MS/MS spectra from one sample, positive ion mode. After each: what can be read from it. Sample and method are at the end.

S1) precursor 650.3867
mz=169.1326 int=23 (C9H17N2O+), mz=183.1488 int=56 (C10H19N2O+), mz=197.1283 int=30 (C10H17N2O2+), mz=211.1441 int=72 (C11H19N2O2+), mz=226.1184 int=100, mz=307.1750 int=26, mz=325.1866 int=44, mz=326.2051 int=43, mz=339.2020 int=20, mz=422.2384 int=30 (C20H32N5O5+)
mz=436.2546 int=49 (C21H34N5O5+), mz=507.3287 int=27 (C25H43N6O5+), mz=535.3223 int=58 (C26H43N6O6+), mz=650.3861 int=94 (C31H52N7O8+ (precursor))
Which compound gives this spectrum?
Likely formula C31H51N7O8 ([M+H]+, ion C31H52N7O8+). It comes off at 3.1 min.
Candidates for C31H51N7O8 [M+H]+, with the chance of each: CCC(C)C(NC(=O)C1CCCN1C(=O)C(CCC(N)=O)NC(=O)C1CCCN1C(=O)C(N)C(C)C)C(=O)N1CCCC1C(=O)O (in silico), p=7%; CC(C)CC(NC(=O)C1CCCN1C(=O)C(CCC(N)=O)NC(=O)C1CCCN1C(=O)C(N)C(C)C)C(=O)N1CCCC1C(=O)O (in silico), p=4%; none of these, p=89%

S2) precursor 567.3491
mz=147.0760 int=16 (C5H11N2O3+), mz=183.1483 int=20 (C10H19N2O+), mz=203.1022 int=5 (C8H15N2O4+), mz=211.1437 int=31 (C11H19N2O2+), mz=227.1025 int=6 (C10H15N2O4+), mz=229.1543 int=4, mz=244.1288 int=100 (C10H18N3O4+), mz=245.1313 int=9, mz=357.2122 int=4, mz=567.3494 int=11 (C27H47N6O7+ (precursor))
Annotation?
Likely formula C27H46N6O7 ([M+H]+, ion C27H47N6O7+). It comes off at 3.1 min.
Candidates for C27H46N6O7 [M+H]+, with the chance of each: CCC(C)C(NC(=O)C1CCCN1)C(=O)NC(CC(C)C)C(=O)N1CCCC1C(=O)NC(CCC(N)=O)C(=O)O (in silico), p=9%; CC(C)CC(N)C(=O)N1CCCC1C(=O)NC(CC(C)C)C(=O)N1CCCC1C(=O)NC(CCC(N)=O)C(=O)O (in silico), p=3%; none of these, p=88%

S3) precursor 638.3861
mz=183.1489 int=57 (C10H19N2O+), mz=200.1026 int=29 (C8H14N3O3+), mz=211.1433 int=100 (C11H19N2O2+), mz=226.1183 int=30, mz=227.1024 int=38 (C10H15N2O4+), mz=282.1810 int=62 (C14H24N3O3+), mz=324.2276 int=36 (C17H30N3O3+), mz=367.2697 int=16, mz=395.2648 int=53, mz=410.2393 int=58 (C19H32N5O5+)
mz=412.2909 int=34, mz=523.3226 int=81 (C25H43N6O6+), mz=524.3257 int=21, mz=638.3857 int=72 (C30H52N7O8+ (precursor))
Which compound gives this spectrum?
Likely formula C30H51N7O8 ([M+H]+, ion C30H52N7O8+). Likely class: Polypeptides. It comes off at 3.1 min.

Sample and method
Sample origin: Homo sapiens
Instrument: maXis
Method: positive ESI, C18 RP-UPLC, maXis Impact, 10 uL injection
Extract: methanol-water (4:1)
Material: breast milk
Clinical group: healthy
Keywords: breast milk, GNPS, SEED CMI
